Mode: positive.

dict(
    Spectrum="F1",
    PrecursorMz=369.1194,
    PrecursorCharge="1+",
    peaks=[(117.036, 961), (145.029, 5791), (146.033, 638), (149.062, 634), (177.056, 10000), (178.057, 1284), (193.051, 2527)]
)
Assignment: [M+H]+ of C17H20O9: 3-O-Feruloylquinic acid, COc1cc(C=CC(=O)OC2CC(O)(C(=O)O)CC(O)C2O)ccc1O, or an isomer much like it. Likely class: Organooxygen compounds. Estimated probability 0.95. Elutes at 2.3 min.
Fragment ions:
117.036 C8H5O+
145.029 C9H5O2+
149.062 C9H9O2+
177.056 C10H9O3+
193.051 C10H9O4+
Possible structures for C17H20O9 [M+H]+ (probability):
0.34 3-O-Feruloylquinic acid, COc1cc(C=CC(=O)OC2CC(O)(C(=O)O)CC(O)C2O)ccc1O
0.08 COc1ccc(C=CC(=O)OC2CC(O)(C(=O)O)CC(O)C2O)cc1O
0.04 4-Feruloylquinic acid, COc1cc(C=CC(=O)OC2C(O)CC(O)(C(=O)O)CC2O)ccc1O
0.54 other

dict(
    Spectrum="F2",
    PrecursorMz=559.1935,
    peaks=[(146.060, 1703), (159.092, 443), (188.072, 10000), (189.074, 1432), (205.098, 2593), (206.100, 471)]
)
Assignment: No annotation. Elutes at 1.0 min.

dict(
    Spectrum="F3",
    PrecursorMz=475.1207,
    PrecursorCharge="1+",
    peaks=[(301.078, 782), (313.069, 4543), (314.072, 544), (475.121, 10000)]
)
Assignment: Ion C21H24NaO11+, likely [M+Na]+ of C21H24O11; structure open. Another ion of the same compound would help confirm this. Estimated probability 0.93. Elutes at 2.7 min.
Fragment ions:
301.078 C9H17O11+
313.069 C15H14NaO6+
475.121 precursor

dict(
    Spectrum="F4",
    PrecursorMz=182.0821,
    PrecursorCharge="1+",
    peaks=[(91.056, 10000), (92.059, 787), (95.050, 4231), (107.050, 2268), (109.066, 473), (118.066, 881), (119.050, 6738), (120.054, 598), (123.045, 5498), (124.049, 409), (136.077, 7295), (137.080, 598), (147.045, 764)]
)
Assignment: Neutral formula C9H11NO3 ([M+H]+); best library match Tyrosine, SMILES NC(Cc1ccc(O)cc1)C(=O)O. Class: Organic acids and derivatives > Carboxylic acids and derivatives. Elutes at 0.3 min.
Fragment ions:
91.056 C7H7+ benzyl/tropylium
95.050 C6H7O+ (C3H5NO2 lost)
107.050 C7H7O+ hydroxybenzyl
109.066 C7H9O+ (C2H3NO2 lost)
118.066 C8H8N+ (CH2O2 + H2O lost)
119.050 C8H7O+ (CH5NO2 lost)
123.045 C7H7O2+ (C2H5NO lost)
136.077 C8H10NO+ tyrosine immonium
147.045 C9H7O2+ (H2O + NH3 lost)

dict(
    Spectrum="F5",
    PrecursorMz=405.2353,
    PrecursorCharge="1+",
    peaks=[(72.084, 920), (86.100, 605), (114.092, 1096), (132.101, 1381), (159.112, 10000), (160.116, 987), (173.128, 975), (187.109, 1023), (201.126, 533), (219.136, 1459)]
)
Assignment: Ion C17H33N4O7+, likely [M+H]+ of C17H32N4O7; structure open. Likely class: Polypeptides. Estimated probability 0.99. Elutes at 3.2 min.
Fragment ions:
114.092 C6H12NO+
159.112 C7H15N2O2+
173.128 C8H17N2O2+
187.109 C8H15N2O3+
201.126 C9H17N2O3+
219.136 C9H19N2O4+
Possible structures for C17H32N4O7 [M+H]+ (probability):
0.16 CC(C)CC(NC(=O)C(CO)NC(=O)C(NC(=O)C(N)CO)C(C)C)C(=O)O (in silico)
0.06 CCC(C)C(NC(=O)C(CO)NC(=O)C(NC(=O)C(N)CO)C(C)C)C(=O)O (in silico)
0.78 other

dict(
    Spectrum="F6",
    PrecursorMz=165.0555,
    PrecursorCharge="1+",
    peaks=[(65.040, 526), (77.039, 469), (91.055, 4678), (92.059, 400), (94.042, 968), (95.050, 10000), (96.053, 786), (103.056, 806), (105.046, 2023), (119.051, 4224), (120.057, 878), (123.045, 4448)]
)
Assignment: Composition C9H9O3+; not identified further. Estimated probability 1.00. Elutes at 0.3 min.
Fragment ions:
65.040 C5H5+
77.039 C6H5+ (C3H4O3 lost)
91.055 C7H7+ (C2H2O3 lost)
95.050 C6H7O+ (C3H2O2 lost)
103.056 C8H7+ (CH2O3 lost)
119.051 C8H7O+ (CH2O2 lost)
123.045 C7H7O2+ (C2H2O lost)

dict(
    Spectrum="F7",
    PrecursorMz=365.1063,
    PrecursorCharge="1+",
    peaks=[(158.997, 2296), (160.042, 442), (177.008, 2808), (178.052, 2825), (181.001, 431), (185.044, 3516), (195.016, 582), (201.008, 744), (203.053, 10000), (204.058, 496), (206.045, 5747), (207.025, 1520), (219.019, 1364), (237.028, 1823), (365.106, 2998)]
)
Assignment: Composition C12H22NaO11+; not identified further. Estimated probability 0.92. Elutes at 0.7 min.
Fragment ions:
181.001 C4H5O8+
185.044 C6H10NaO5+
195.016 C5H7O8+
203.053 C6H12NaO6+
237.028 C7H9O9+
365.106 precursor

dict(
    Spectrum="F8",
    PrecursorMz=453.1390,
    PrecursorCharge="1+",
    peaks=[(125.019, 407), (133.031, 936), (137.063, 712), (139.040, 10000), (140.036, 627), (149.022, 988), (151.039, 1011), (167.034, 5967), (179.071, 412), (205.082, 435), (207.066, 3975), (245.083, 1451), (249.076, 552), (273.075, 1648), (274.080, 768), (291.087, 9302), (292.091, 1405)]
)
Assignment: Ion C21H25O11+, likely [M+H]+ of C21H24O11; structure open. Estimated probability 0.99. Elutes at 2.7 min.
Fragment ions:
139.040 C7H7O3+
149.022 C8H5O3+
151.039 C8H7O3+
167.034 C8H7O4+
179.071 C10H11O3+
207.066 C11H11O4+
245.083 C14H13O4+
249.076 C13H13O5+
273.075 C15H13O5+
291.087 C15H15O6+

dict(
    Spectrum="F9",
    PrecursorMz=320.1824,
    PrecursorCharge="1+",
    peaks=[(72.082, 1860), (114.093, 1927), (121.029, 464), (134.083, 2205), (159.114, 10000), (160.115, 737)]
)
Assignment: Ion C13H26N3O6+, likely [M+H]+ of C13H25N3O6; structure open. Estimated probability 0.98. Elutes at 1.0 min.
Fragment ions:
72.082 C4H10N+
114.093 C6H12NO+
121.029 C7H5O2+
134.083 C5H12NO3+
159.114 C7H15N2O2+

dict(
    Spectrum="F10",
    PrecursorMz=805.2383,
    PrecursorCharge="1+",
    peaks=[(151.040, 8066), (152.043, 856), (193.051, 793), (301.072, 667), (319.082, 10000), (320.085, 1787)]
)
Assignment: Ion C34H45O22+, likely [M+H]+ of C34H44O22; structure open. Estimated probability 0.98. Elutes at 2.8 min.
Fragment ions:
151.040 C8H7O3+
193.051 C10H9O4+
301.072 C16H13O6+
319.082 C16H15O7+

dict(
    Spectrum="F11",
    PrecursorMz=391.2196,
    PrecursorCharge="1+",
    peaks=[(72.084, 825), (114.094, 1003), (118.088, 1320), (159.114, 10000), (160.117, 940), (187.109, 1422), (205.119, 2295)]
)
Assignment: Ion C16H31N4O7+, likely [M+H]+ of C16H30N4O7; structure open. Likely class: Polypeptides. Estimated probability 0.98. Elutes at 1.6 min.
Fragment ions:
114.094 C6H12NO+
118.088 C5H12NO2+
159.114 C7H15N2O2+
187.109 C8H15N2O3+
205.119 C8H17N2O4+
Possible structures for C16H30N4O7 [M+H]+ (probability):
0.20 CC(C)C(NC(=O)C(CO)NC(=O)C(NC(=O)C(N)CO)C(C)C)C(=O)O (in silico)
0.80 other

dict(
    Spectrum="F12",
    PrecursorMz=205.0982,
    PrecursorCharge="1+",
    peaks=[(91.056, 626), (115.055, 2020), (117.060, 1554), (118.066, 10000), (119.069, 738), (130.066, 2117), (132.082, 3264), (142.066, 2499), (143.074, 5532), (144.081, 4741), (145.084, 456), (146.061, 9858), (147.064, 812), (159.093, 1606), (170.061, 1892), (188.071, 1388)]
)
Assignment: Neutral formula C11H12N2O2 ([M+H]+); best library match Tryptophan, SMILES NC(Cc1c[nH]c2ccccc12)C(=O)O. (Indoles and derivatives). Elutes at 0.9 min.
Fragment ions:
91.056 C7H7+
115.055 C9H7+ (C2H6N2O2 lost)
118.066 C8H8N+ (C3H5NO2 lost)
130.066 C9H8N+ indolylmethyl (quinolinium)
132.082 C9H10N+ (C2H3NO2 lost)
142.066 C10H8N+ (CH5NO2 lost)
144.081 C10H10N+ (CH3NO2 lost)
146.061 C9H8NO+ (C2H5NO lost)
159.093 C10H11N2+ tryptophan immonium
170.061 C11H8NO+ (H2O + NH3 lost)
188.071 C11H10NO2+ (NH3 lost)

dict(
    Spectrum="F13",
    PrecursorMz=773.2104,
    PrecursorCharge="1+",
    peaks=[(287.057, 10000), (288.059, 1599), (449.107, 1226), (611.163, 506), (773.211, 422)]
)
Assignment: Composition C33H41O21+; not identified further. Likely class: Flavonoids. Estimated probability 1.00. Elutes at 1.3 min.
Fragment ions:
287.057 C15H11O6+
449.107 C21H21O11+
611.163 C27H31O16+
773.211 precursor

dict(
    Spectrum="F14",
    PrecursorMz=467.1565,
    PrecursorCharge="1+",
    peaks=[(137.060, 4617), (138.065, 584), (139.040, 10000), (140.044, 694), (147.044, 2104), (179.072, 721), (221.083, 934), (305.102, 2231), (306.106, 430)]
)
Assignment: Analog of Catechin 3-O-glucose (OCC1OC(OC2Cc3c(O)cc(O)cc3OC2c2ccc(O)c(O)c2)C(O)C(O)C1O); mass difference +14.0157, +CH2. That gives C22H26O11 ([M+H]+). Reads as one more CH2 (methylated form or homolog). The link is tentative. Elutes at 2.9 min.
Fragment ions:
137.060 C8H9O2+
139.040 C7H7O3+
147.044 C9H7O2+
179.072 C10H11O3+
221.083 C12H13O4+
305.102 C16H17O6+

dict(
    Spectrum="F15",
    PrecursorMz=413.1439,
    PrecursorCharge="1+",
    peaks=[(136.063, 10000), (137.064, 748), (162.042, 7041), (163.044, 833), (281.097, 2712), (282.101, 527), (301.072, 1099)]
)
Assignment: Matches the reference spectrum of N6-Threonylcarbamoyladenosine. Formula C15H20N6O8, ion [M+H]+, structure CC(O)C(NC(=O)Nc1ncnc2c1ncn2C1OC(CO)C(O)C1O)C(=O)O. Compound class: Nucleosides, nucleotides, and analogues / Purine nucleosides. Elutes at 2.4 min.
Fragment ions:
281.097 C9H17N2O8+

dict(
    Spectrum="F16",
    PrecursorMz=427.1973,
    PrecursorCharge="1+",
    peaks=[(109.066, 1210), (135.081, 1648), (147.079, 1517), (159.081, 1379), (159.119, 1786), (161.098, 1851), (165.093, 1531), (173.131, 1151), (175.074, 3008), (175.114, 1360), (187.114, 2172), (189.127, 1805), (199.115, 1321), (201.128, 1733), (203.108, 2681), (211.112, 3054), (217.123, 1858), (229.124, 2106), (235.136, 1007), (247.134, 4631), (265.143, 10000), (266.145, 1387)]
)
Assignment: Ion C21H31O9+, likely [M+H]+ of C21H30O9; structure open. Estimated probability 0.92. Elutes at 1.9 min.
Fragment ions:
109.066 C7H9O+
135.081 C9H11O+
159.081 C11H11O+
159.119 C12H15+
161.098 C11H13O+
165.093 C10H13O2+
175.114 C12H15O+
187.114 C13H15O+
189.127 C13H17O+
199.115 C14H15O+
201.128 C14H17O+
203.108 C13H15O2+
211.112 C15H15O+
217.123 C14H17O2+
229.124 C15H17O2+
235.136 C14H19O3+
247.134 C15H19O3+
265.143 C15H21O4+

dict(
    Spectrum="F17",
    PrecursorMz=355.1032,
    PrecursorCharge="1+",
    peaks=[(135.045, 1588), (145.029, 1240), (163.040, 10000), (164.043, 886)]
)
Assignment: [M+H]+, C16H18O9, O=C(C=Cc1ccc(O)c(O)c1)OC1CC(O)(C(=O)O)CC(O)C1O, Chlorogenic Acid [level 2] The isomer Cryptochlorogenic acid (O=C(C=Cc1ccc(O)c(O)c1)OC1C(O)CC(O)(C(=O)O)CC1O) fits about as well. Class: Organic oxygen compounds / Organooxygen compounds. Elutes at 2.1 min.
Fragment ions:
135.045 C8H7O2+
145.029 C9H5O2+
163.040 C9H7O3+

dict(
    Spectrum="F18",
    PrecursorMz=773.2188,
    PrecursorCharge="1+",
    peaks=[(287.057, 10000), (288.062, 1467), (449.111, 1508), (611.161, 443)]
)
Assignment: Composition C33H41O21+; not identified further. Likely class: Flavonoids. Estimated probability 1.00. Elutes at 1.3 min.
Fragment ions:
287.057 C15H11O6+
449.111 C21H21O11+
611.161 C27H31O16+

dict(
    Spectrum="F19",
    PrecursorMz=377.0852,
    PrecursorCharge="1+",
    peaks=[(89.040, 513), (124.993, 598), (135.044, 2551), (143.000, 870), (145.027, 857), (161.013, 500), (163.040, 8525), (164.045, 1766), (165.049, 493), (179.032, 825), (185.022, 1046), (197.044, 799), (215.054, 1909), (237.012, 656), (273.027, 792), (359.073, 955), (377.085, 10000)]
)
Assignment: C16H18O9, [M+Na]+: Chlorogenic Acid or an isomer (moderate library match). O=C(C=Cc1ccc(O)c(O)c1)OC1CC(O)(C(=O)O)CC(O)C1O The isomer Cryptochlorogenic acid (O=C(C=Cc1ccc(O)c(O)c1)OC1C(O)CC(O)(C(=O)O)CC1O) fits about as well. (Organooxygen compounds). Elutes at 2.1 min.
Fragment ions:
135.044 C8H7O2+
163.040 C9H7O3+
179.032 C7H8NaO4+
185.022 C9H6NaO3+
215.054 C7H12NaO6+
377.085 precursor

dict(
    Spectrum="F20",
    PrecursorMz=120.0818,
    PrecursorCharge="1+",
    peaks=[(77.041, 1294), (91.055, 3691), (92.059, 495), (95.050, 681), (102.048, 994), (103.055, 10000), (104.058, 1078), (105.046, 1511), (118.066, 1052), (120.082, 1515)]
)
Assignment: Composition C8H10N+; not identified further. Estimated probability 1.00. Elutes at 0.5 min.
Fragment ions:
77.041 C6H5+ (C2H5N lost)
91.055 C7H7+ (CH3N lost)
103.055 C8H7+ (NH3 lost)
120.082 precursor

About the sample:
Source given for the study: food metagenome
Instrument: maXis
Study design: Untargeted LC-MS/MS profiling of many fruit, vegetable and mixed food items from the Global FoodOmics project, each extracted with ethanol. The design is a catalogue of different foods, with blanks and standard mixes.
Preparation in this study: Standard ethanol extraction of food; C18 reversed-phase UHPLC, Bruker maXis Impact QTOF, positive polarity LC-MS/MS.
Sample metadata: extract: ethanol; method: C18 UHPLC, positive mode, maXis Impact; material: Sweet_potato_raw
Project: GFOP - Food - plate26 fruit/veg mixed
